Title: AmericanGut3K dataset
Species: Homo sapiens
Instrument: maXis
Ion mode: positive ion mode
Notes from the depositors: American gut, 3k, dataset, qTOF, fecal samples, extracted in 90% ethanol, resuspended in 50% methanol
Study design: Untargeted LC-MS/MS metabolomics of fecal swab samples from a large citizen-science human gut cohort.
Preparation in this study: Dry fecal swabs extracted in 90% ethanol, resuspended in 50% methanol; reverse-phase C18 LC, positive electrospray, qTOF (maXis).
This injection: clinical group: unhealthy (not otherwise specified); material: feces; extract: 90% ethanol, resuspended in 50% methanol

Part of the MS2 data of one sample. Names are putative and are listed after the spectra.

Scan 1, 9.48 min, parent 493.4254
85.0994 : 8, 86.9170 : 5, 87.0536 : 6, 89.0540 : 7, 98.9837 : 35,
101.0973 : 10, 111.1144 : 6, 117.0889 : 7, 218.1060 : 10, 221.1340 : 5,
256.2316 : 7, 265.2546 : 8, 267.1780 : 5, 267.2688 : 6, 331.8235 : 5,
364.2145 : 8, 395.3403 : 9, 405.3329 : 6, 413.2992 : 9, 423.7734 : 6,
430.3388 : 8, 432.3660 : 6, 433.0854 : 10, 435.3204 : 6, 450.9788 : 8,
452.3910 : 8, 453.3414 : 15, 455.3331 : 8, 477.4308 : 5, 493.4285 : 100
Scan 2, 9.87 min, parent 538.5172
109.1018 : 3, 121.0977 : 4, 145.0884 : 4, 185.1292 : 4, 197.1364 : 4,
252.2676 : 15 <C17H34N+>, 256.2556 : 3, 264.2702 : 100, 265.2744 : 23, 266.2769 : 8,
281.2971 : 6, 282.2177 : 3, 282.2780 : 51 <C18H36NO+>, 282.9048 : 3, 295.1532 : 4,
299.2970 : 3, 307.1564 : 4, 345.2392 : 4, 388.3081 : 5, 428.2197 : 4,
444.3799 : 3, 489.7994 : 4, 502.4973 : 9 <C34H64NO+ (loss of 2 H2O)>, 503.5015 : 3, 508.9353 : 3,
509.2433 : 3, 520.4349 : 6, 520.5109 : 87 <C34H66NO2+ (loss of H2O)>, 521.3292 : 3, 521.5079 : 23,
522.5149 : 10, 535.3319 : 4, 535.4079 : 3, 536.4347 : 15, 536.5286 : 4,
538.5219 : 5 <C34H68NO3+ (precursor)>
Scan 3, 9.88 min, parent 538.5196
123.1151 : 4, 127.1399 : 2, 185.1464 : 2, 252.2655 : 8, 256.2578 : 2,
264.2685 : 100 <C18H34N+>, 265.2720 : 22, 282.2794 : 18 <C18H36NO+>, 299.3094 : 5, 357.2199 : 2,
444.3672 : 3, 490.5060 : 3, 491.2768 : 2, 502.4928 : 7, 503.5222 : 2,
520.5099 : 44 <C34H66NO2+ (loss of H2O)>, 521.5097 : 29, 522.5113 : 7, 535.3237 : 2, 535.4352 : 3,
536.4440 : 7, 536.5375 : 3
Scan 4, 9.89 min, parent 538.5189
87.0476 : 8, 109.1049 : 5, 121.0972 : 3, 123.1142 : 5, 149.1315 : 3,
218.8721 : 4, 252.2645 : 16, 253.2692 : 3, 257.2684 : 4, 264.2664 : 100 <C18H34N+>,
265.2704 : 22, 274.7915 : 4, 280.2117 : 4, 281.3005 : 7, 282.2783 : 55 <C18H36NO+>,
283.2854 : 3, 283.8454 : 3, 299.3056 : 12, 301.2926 : 4, 345.3142 : 4,
371.2733 : 4, 446.3875 : 4, 454.7548 : 5, 471.7632 : 3, 490.5097 : 5,
491.5092 : 4, 502.4464 : 5, 502.4966 : 18 <C34H64NO+ (loss of 2 H2O)>, 504.5110 : 7, 520.5096 : 99 <C34H66NO2+ (loss of H2O)>,
521.5154 : 41, 522.5200 : 10, 522.6058 : 3, 534.4622 : 5, 535.4294 : 29,
536.4316 : 17

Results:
1 (493.4254): Unassigned.
2 (538.5172): Head-group and chain ions give ceramide: Cer 18:1;O2/16:0, C34H67NO3, [M+H]+.
3 (538.5196): Level 3: Cer 18:1;O2/16:0 | C34H67NO3 | [M+H]+.
4 (538.5189): Cer 18:1;O2/16:0, C34H67NO3, [M+H]+; ceramide by its class-specific fragments.
